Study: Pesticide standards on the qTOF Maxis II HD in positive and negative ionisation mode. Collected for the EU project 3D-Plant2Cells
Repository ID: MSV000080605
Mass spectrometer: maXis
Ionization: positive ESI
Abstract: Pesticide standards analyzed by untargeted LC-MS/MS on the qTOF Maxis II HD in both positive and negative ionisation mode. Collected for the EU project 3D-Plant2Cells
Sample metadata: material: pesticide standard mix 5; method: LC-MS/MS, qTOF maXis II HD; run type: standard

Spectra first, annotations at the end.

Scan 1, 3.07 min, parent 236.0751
{"mz": [143.0165, 93.0575, 124.0219, 236.0748, 132.0447, 144.0192, 166.0327, 86.9895, 208.0425, 105.0448], "int": [10000, 3596, 1287, 1093, 742, 427, 424, 423, 404, 307], "label": ["C6H7O2S+ from *C(=O)C1=C(C)OCCS1", "C6H7N+•", "C6H6NS+ (loss of C6H8O2)", "C12H14NO2S+ (precursor)", "C8H6NO+ (loss of C4H8OS)", "", "C8H8NOS+ (loss of C4H6O)", "C3H3OS+ (loss of C9H11NO)", "C10H10NO2S+ (loss of C2H4)", ""]}
Scan 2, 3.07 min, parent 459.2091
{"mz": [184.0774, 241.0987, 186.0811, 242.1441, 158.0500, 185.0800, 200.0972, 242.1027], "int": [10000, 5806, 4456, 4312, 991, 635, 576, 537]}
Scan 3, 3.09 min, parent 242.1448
{"mz": [186.0813, 158.0502, 242.1445, 200.0974, 116.0277, 96.0554, 91.0326, 85.0504, 138.0775, 110.0461, 144.0596, 74.0053, 187.0835, 71.0604], "int": [10000, 5630, 4834, 2482, 1724, 809, 727, 721, 708, 650, 573, 543, 440, 358], "label": ["C6H12N5S+ (loss of C4H8)", "", "C10H20N5S+ (precursor)", "C7H14N5S+ (loss of C3H6)", "C3H6N3S+ (loss of C7H14N2)", "C4H6N3+ (loss of C6H14N2S)", "C2H7N2S+ (loss of C8H13N3)", "", "C5H8N5+ (loss of C5H12S)", "", "C5H10N3S+ (loss of C5H10N2)", "C2H4NS+ (loss of C8H16N4)", "", ""]}
Scan 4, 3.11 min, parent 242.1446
{"mz": [186.0815, 158.0502, 242.1442, 200.0972, 116.0278, 96.0556, 91.0329, 138.0782, 110.0460, 85.0502, 144.0593, 71.0599, 187.0836, 74.0054], "int": [10000, 6128, 5552, 3035, 1754, 839, 823, 714, 667, 648, 504, 406, 398, 385], "label": ["C6H12N5S+ (loss of C4H8)", "", "C10H20N5S+ (precursor)", "C7H14N5S+ (loss of C3H6)", "C3H6N3S+ (loss of C7H14N2)", "C4H6N3+ (loss of C6H14N2S)", "C2H7N2S+ (loss of C8H13N3)", "C5H8N5+ (loss of C5H12S)", "", "", "C5H10N3S+ (loss of C5H10N2)", "C3H7N2+ (loss of C7H13N3S)", "", ""]}
Scan 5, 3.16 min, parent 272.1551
{"mz": [272.1558, 170.0494, 198.0816, 240.1289, 230.1076, 125.0824, 212.0974, 116.0274, 199.0839, 171.0519, 241.1273, 108.0547, 156.0600, 83.0583, 150.0793, 91.0321], "int": [10000, 5776, 5122, 4692, 2084, 1628, 1091, 684, 622, 387, 312, 300, 270, 253, 237, 237], "label": ["C11H22N5OS+ (precursor)", "C5H8N5S+ (loss of C6H14O)", "C7H12N5S+ from *Nc1nc(NC(C)C)nc(SC)n1", "C10H18N5S+ (loss of CH4O)", "C8H16N5OS+ (loss of C3H6)", "C5H9N4+ (loss of C6H13NOS)", "C8H14N5S+ from *CNc1nc(NC(C)C)nc(SC)n1", "C3H6N3S+ (loss of C8H16N2O)", "", "", "", "", "C6H10N3S+ (loss of C5H12N2O)", "", "", "C2H7N2S+ (loss of C9H15N3O)"]}
Scan 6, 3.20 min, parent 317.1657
{"mz": [317.1656, 166.0982, 210.1608, 272.1076, 108.0115, 208.1452, 237.2082, 140.1072, 150.1032, 167.1051, 209.1515, 165.1004, 194.1297, 193.1342, 138.0665, 211.1640, 139.0738, 96.0443, 98.0605, 182.1291, 180.1499, 192.1499, 224.1764, 273.1088, 180.1145, 151.1080, 152.0825, 238.2108], "int": [10000, 3748, 3064, 2020, 1586, 1387, 1224, 1063, 968, 778, 603, 585, 572, 373, 340, 335, 262, 261, 259, 241, 227, 211, 204, 196, 165, 149, 148, 132], "label": ["C13H25N4O3S+ (precursor)", "C8H12N3O+ (loss of C5H13NO2S)", "C11H20N3O+ from *Oc1nc(NCC)nc(C)c1CCCC", "C11H18N3O3S+ (loss of C2H7N)", "C2H6NO2S+", "C11H18N3O+ from *Oc1nc(NCC)nc(C)c1CCCC", "C13H25N4+ (loss of SO3)", "C8H14NO+ (loss of C5H11N3O2S)", "C8H12N3+ (loss of C5H13NO3S)", "C8H13N3O+•", "", "", "C10H16N3O+ (loss of C3H9NO2S)", "C11H17N2O+ (loss of C2H8N2O2S)", "C6H8N3O+ (loss of C7H17NO2S)", "", "", "C5H6NO+", "C5H8NO+", "C9H16N3O+ (loss of C4H9NO2S)", "C10H18N3+ (loss of C3H7NO3S)", "C11H18N3+ from *c1nc(NCC)nc(C)c1CCCC", "C12H22N3O+ (loss of CH3NO2S)", "", "C9H14N3O+ (loss of C4H11NO2S)", "", "C7H10N3O+ (loss of C6H15NO2S)", ""]}
Scan 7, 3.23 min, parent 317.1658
{"mz": [317.1656, 166.0982, 210.1608, 108.0116, 140.1072, 272.1073, 208.1451, 150.1031, 237.2081, 167.1043, 165.1001, 194.1300, 138.0664, 96.0447, 98.0604, 209.1519, 193.1347, 139.0741, 182.1295, 211.1633, 180.1502, 224.1763, 180.1141, 152.0826, 122.0717, 151.1089, 192.1500, 138.1000], "int": [10000, 6567, 5063, 3647, 2673, 2302, 2169, 1732, 1584, 1271, 1214, 1107, 894, 829, 828, 803, 701, 626, 490, 450, 392, 361, 358, 318, 306, 288, 274, 256], "label": ["C13H25N4O3S+ (precursor)", "C8H12N3O+ (loss of C5H13NO2S)", "C11H20N3O+ from *Oc1nc(NCC)nc(C)c1CCCC", "C2H6NO2S+", "C8H14NO+ (loss of C5H11N3O2S)", "C11H18N3O3S+ (loss of C2H7N)", "C11H18N3O+ from *Oc1nc(NCC)nc(C)c1CCCC", "C8H12N3+ (loss of C5H13NO3S)", "C13H25N4+ (loss of SO3)", "", "", "C10H16N3O+ (loss of C3H9NO2S)", "C6H8N3O+ (loss of C7H17NO2S)", "C5H6NO+", "C5H8NO+", "C11H19N3O+•", "C11H17N2O+ (loss of C2H8N2O2S)", "", "C9H16N3O+ (loss of C4H9NO2S)", "", "C10H18N3+ (loss of C3H7NO3S)", "C12H22N3O+ (loss of CH3NO2S)", "C9H14N3O+ (loss of C4H11NO2S)", "C7H10N3O+ (loss of C6H15NO2S)", "C6H8N3+ (loss of C7H17NO3S)", "", "C11H18N3+ from *c1nc(NCC)nc(C)c1CCCC", ""]}
Scan 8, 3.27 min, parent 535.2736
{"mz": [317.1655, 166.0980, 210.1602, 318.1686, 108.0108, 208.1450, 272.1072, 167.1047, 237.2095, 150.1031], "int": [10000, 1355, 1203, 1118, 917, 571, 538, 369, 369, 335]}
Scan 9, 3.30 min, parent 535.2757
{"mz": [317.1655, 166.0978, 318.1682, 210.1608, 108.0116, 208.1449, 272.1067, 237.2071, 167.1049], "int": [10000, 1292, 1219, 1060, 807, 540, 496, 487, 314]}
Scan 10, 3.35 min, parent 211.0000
{"mz": [211.0005, 136.0090, 139.9749, 134.9897, 108.0028, 167.9983, 167.9706, 121.0109, 96.0032, 109.0102, 106.9955, 137.0117, 81.9864, 91.0544, 122.0164, 122.9892, 152.9836], "int": [10000, 8838, 2441, 1144, 1119, 959, 947, 905, 815, 541, 439, 435, 434, 393, 385, 309, 297], "label": ["C8H7N2OS2+ (precursor)", "C6H4N2S+•", "C6H4S2+•", "", "C6H4S+•", "", "C7H4OS2+•", "C7H5S+ (loss of CH2N2OS)", "", "C6H5S+ (loss of C2H2N2OS)", "", "", "", "C7H7+ (loss of CN2OS2)", "", "", "C7H5S2+ (loss of CH2N2O)"]}
Scan 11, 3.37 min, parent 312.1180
{"mz": [92.0496, 236.1191, 103.0544, 134.0716, 120.0814, 165.0483, 150.0246, 237.1225, 194.0967, 93.0534, 221.0760, 133.0762, 211.1237, 264.1142, 222.0923], "int": [10000, 4946, 2118, 2051, 1544, 1059, 946, 573, 539, 524, 490, 376, 338, 315, 301], "label": ["C6H6N+ from *Nc1ccccc1", "C15H14N3+ (loss of C2H4OS)", "C8H7+", "C7H8N3+ (loss of C10H10OS)", "C8H10N+ (loss of C9H8N2OS)", "C8H9N2S+ (loss of C9H9NO)", "", "", "C14H12N+ (loss of C3H6N2OS)", "", "", "C8H9N2+ (loss of C9H9NOS)", "C14H15N2+ (loss of C3H3NOS)", "C16H14N3O+ (loss of CH4S)", "C15H12NO+ (loss of C2H6N2S)"]}
Scan 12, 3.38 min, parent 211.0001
{"mz": [211.0000, 136.0089, 139.9753, 121.0106, 134.9905, 108.0028, 167.9702, 167.9991, 96.0028, 122.0183, 137.0124, 109.0100, 106.9957, 122.9903, 91.0540, 81.9868, 152.9839], "int": [10000, 8081, 2150, 1100, 1063, 993, 938, 778, 556, 538, 519, 500, 478, 416, 371, 330, 313], "label": ["C8H7N2OS2+ (precursor)", "C6H4N2S+•", "C6H4S2+•", "C7H5S+ (loss of CH2N2OS)", "", "C6H4S+•", "C7H4OS2+•", "", "", "", "", "C6H5S+ (loss of C2H2N2OS)", "", "", "C7H7+ (loss of CN2OS2)", "", "C7H5S2+ (loss of CH2N2O)"]}
Scan 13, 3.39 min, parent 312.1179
{"mz": [92.0497, 236.1190, 103.0544, 134.0718, 120.0809, 150.0252, 165.0485, 93.0533, 237.1218, 194.0966, 221.0762, 211.1240, 104.0525, 264.1134, 133.0751, 158.0723], "int": [10000, 5068, 2079, 1995, 1504, 1078, 1024, 642, 599, 540, 372, 369, 344, 337, 323, 302], "label": ["C6H6N+ from *Nc1ccccc1", "C15H14N3+ (loss of C2H4OS)", "C8H7+", "C7H8N3+ (loss of C10H10OS)", "C8H10N+ (loss of C9H8N2OS)", "C7H6N2S+•", "C8H9N2S+ (loss of C9H9NO)", "", "", "C14H12N+ (loss of C3H6N2OS)", "", "C14H15N2+ (loss of C3H3NOS)", "C4H10NS+", "C16H14N3O+ (loss of CH4S)", "", "C9H8N3+ (loss of C8H10OS)"]}
Scan 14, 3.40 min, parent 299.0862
{"mz": [120.0810, 148.0760, 91.0543, 136.0217, 121.0843, 192.0119, 149.0793, 105.0461, 79.0540, 118.0648], "int": [10000, 7686, 1750, 814, 745, 648, 522, 495, 369, 358], "label": ["C8H10N+ (loss of C8H5NO2S)", "C9H10NO+ from *CC(=O)N(C)c1ccccc1", "C7H7+", "C7H6NS+ from *c1nc2ccccc2s1", "", "C9H6NO2S+ from *C(=O)COc1nc2ccccc2s1", "", "", "C6H7+ from *c1ccccc1", "C8H8N+ (loss of C8H7NO2S)"]}
Scan 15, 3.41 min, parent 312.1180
{"mz": [92.0497, 236.1191, 134.0715, 103.0545, 120.0812, 150.0254, 165.0487, 237.1218, 93.0532, 194.0968, 221.0759, 211.1237, 133.0750, 222.0927, 158.0717], "int": [10000, 5244, 2035, 1918, 1536, 1082, 963, 614, 598, 502, 431, 387, 364, 329, 325], "label": ["C6H6N+ from *Nc1ccccc1", "C15H14N3+ (loss of C2H4OS)", "C7H8N3+ (loss of C10H10OS)", "C8H7+", "C8H10N+ (loss of C9H8N2OS)", "C7H6N2S+•", "C8H9N2S+ (loss of C9H9NO)", "", "", "C14H12N+ (loss of C3H6N2OS)", "", "C14H15N2+ (loss of C3H3NOS)", "", "C15H12NO+ (loss of C2H6N2S)", "C9H8N3+ (loss of C8H10OS)"]}
Scan 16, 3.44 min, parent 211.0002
{"mz": [211.0000, 136.0091, 139.9751, 108.0029, 121.0104, 134.9905, 167.9701, 167.9995, 96.0030, 106.9952, 137.0112, 109.0104, 122.0179, 122.9905, 81.9872, 91.0544], "int": [10000, 8525, 2241, 1322, 1055, 1030, 983, 884, 724, 567, 558, 516, 434, 394, 357, 323], "label": ["C8H7N2OS2+ (precursor)", "C6H4N2S+•", "C6H4S2+•", "C6H4S+•", "C7H5S+ (loss of CH2N2OS)", "", "C7H4OS2+•", "", "", "", "", "C6H5S+ (loss of C2H2N2OS)", "", "", "", "C7H7+ (loss of CN2OS2)"]}
Scan 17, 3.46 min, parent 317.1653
{"mz": [317.1651, 166.0981, 210.1608, 108.0118, 150.1030, 272.1074, 140.1080, 208.1448, 167.1039, 237.2073, 209.1523, 194.1305, 165.1020, 98.0596, 96.0449, 193.1356, 138.0679, 211.1640, 139.0744, 180.1161, 148.0783, 182.1275, 151.1224, 224.1770, 152.0826, 122.0713, 192.1501, 180.1496], "int": [10000, 6826, 4192, 2646, 2335, 1864, 1804, 1741, 1185, 1092, 980, 901, 870, 691, 688, 609, 574, 485, 462, 350, 348, 335, 309, 274, 272, 259, 257, 236], "label": ["C13H25N4O3S+ (precursor)", "C8H12N3O+ (loss of C5H13NO2S)", "C11H20N3O+ from *Oc1nc(NCC)nc(C)c1CCCC", "C2H6NO2S+", "C8H12N3+ (loss of C5H13NO3S)", "C11H18N3O3S+ (loss of C2H7N)", "C8H14NO+ (loss of C5H11N3O2S)", "C11H18N3O+ from *Oc1nc(NCC)nc(C)c1CCCC", "", "C13H25N4+ (loss of SO3)", "C11H19N3O+•", "", "C9H13N2O+ (loss of C4H12N2O2S)", "C5H8NO+", "C5H6NO+", "", "", "", "", "C6H18N3OS+ (loss of C7H7NO2)", "", "", "", "C12H22N3O+ (loss of CH3NO2S)", "C7H10N3O+ (loss of C6H15NO2S)", "C6H8N3+ (loss of C7H17NO3S)", "C11H18N3+ from *c1nc(NCC)nc(C)c1CCCC", "C10H18N3+ (loss of C3H7NO3S)"]}
Scan 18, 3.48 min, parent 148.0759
{"mz": [120.0812, 148.0757, 91.0546, 105.0445, 95.0494, 79.0540, 118.0648, 77.0380, 104.0499, 119.0719, 106.0648, 133.0528, 78.0453, 121.0854, 92.0613], "int": [10000, 9434, 4568, 4080, 1622, 1327, 1032, 974, 931, 807, 782, 614, 580, 533, 368], "label": ["C8H10N+ (loss of CO)", "C9H10NO+ (precursor)", "C7H7+ (loss of C2H3NO)", "", "C6H7O+ (loss of C3H3N)", "C6H7+ (loss of C3H3NO)", "C8H8N+ (loss of CH2O)", "C6H5+ (loss of C3H5NO)", "C7H6N+ (loss of C2H4O)", "", "C7H8N+ (loss of C2H2O)", "", "", "", ""]}
Scan 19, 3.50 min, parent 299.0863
{"mz": [120.0810, 148.0763, 91.0545, 121.0842, 136.0221, 105.0458, 79.0536, 192.0120, 118.0652, 149.0798], "int": [10000, 5200, 2164, 772, 748, 496, 486, 395, 376, 349], "label": ["C8H10N+ (loss of C8H5NO2S)", "C9H10NO+ from *CC(=O)N(C)c1ccccc1", "C7H7+", "", "C7H6NS+ from *c1nc2ccccc2s1", "C6H5N2+ (loss of C10H10O2S)", "C6H7+ from *c1ccccc1", "C9H6NO2S+ from *C(=O)COc1nc2ccccc2s1", "C8H8N+ (loss of C8H7NO2S)", ""]}
Scan 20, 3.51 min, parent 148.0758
{"mz": [120.0814, 148.0761, 105.0454, 91.0546, 95.0493, 104.0494, 118.0653, 77.0388, 79.0536, 119.0729, 133.0519, 121.0838, 78.0459, 106.0629, 92.0596, 106.0508], "int": [10000, 9541, 4709, 3630, 1846, 1599, 1107, 1047, 889, 730, 614, 602, 527, 456, 411, 381], "label": ["C8H10N+ (loss of CO)", "C9H10NO+ (precursor)", "", "C7H7+ (loss of C2H3NO)", "C6H7O+ (loss of C3H3N)", "C7H6N+ (loss of C2H4O)", "C8H8N+ (loss of CH2O)", "C6H5+ (loss of C3H5NO)", "C6H7+ (loss of C3H3NO)", "", "", "", "", "", "", ""]}

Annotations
1 (236.0751): [M+H]+ of carboxin (C12H13NO2S); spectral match. O1CCSC(C(=O)Nc2ccccc2)=C1C
2 (459.2091): Unassigned.
3 (242.1448): The ion is C10H20N5S+. Likely class: Triazines. Confidence 1.00.
4 (242.1446): The ion is C10H20N5S+. Likely class: Triazines.
5 (272.1551): Neutral formula C11H21N5OS ([M+H]+); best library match Methoprotryne, SMILES O(C)CCCNc1nc(NC(C)C)nc(SC)n1.
6 (317.1657): C13H24N4O3S, seen as [M+H]+. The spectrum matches Bupirimate, CCCCc1c(C)nc(NCC)nc1OS(=O)(=O)N(C)C (MSI level 2).
7 (317.1658): Bupirimate, C13H24N4O3S, [M+H]+, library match (level 2). SMILES CCCCc1c(C)nc(NCC)nc1OS(=O)(=O)N(C)C. Class: Organic nitrogen compounds > Organonitrogen compounds. May be an in-source fragment of 8.
8 (535.2736): Unknown.
9 (535.2757): Unknown.
10 (211.0000): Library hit: c1ccc2nnsc2c1C(=O)SC; C8H6N2OS2; [M+H]+.
11 (312.1180): Fenamidone, C17H17N3OS, [M+H]+, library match (level 2). SMILES CSC1=NC(C)(c2ccccc2)C(=O)N1Nc1ccccc1. Class: Organic acids and derivatives / Carboxylic acids and derivatives.
12 (211.0001): C8H6N2OS2, [M+H]+, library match (level 2). SMILES S(C)C(=O)c1cccc2nnsc12
13 (312.1179): Fenamidone, C17H17N3OS, [M+H]+, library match (level 2). SMILES CSC1=NC(C)(c2ccccc2)C(=O)N1Nc1ccccc1. (Carboxylic acids and derivatives)
14 (299.0862): [M+H]+, C16H14N2O2S, CN(C(=O)COc1nc2ccccc2s1)c1ccccc1, Mefenacet [level 2]. (Benzothiazoles)
15 (312.1180): [M+H]+, C17H17N3OS, S(C)C1=NC(C)(c2ccccc2)C(=O)N1Nc1ccccc1, Fenamidone [level 2] No standard was run, so an isomer is possible. Belongs to Carboxylic acids and derivatives.
16 (211.0002): [M+H]+ of C8H6N2OS2; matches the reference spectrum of CSC(=O)c1cccc2nnsc12. Stereochemistry is not determined. Class: Organoheterocyclic compounds > Benzothiadiazoles.
17 (317.1653): [M+H]+, C13H24N4O3S, CCCCc1c(C)nc(NCC)nc1OS(=O)(=O)N(C)C, Bupirimate [level 2]
18 (148.0759): Likely formula C9H9NO ([M+H]+, ion C9H10NO+). Confidence 0.91.
19 (299.0863): Neutral formula C16H14N2O2S ([M+H]+); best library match Mefenacet, SMILES CN(C(=O)COc1nc2ccccc2s1)c1ccccc1.
20 (148.0758): Likely formula C9H9NO ([M+H]+, ion C9H10NO+). Confidence 0.91.
